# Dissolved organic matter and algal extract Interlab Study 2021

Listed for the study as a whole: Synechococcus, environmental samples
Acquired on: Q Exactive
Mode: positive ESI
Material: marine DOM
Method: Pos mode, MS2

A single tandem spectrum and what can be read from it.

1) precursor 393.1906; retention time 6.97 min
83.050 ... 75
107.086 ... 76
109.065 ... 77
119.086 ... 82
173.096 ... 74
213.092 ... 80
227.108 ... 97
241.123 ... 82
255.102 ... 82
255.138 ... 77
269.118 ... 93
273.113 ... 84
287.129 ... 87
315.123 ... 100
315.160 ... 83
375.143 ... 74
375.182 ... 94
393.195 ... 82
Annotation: Ion C21H29O7+, likely [M+H]+ of C21H28O7; structure open. (p = 0.86)
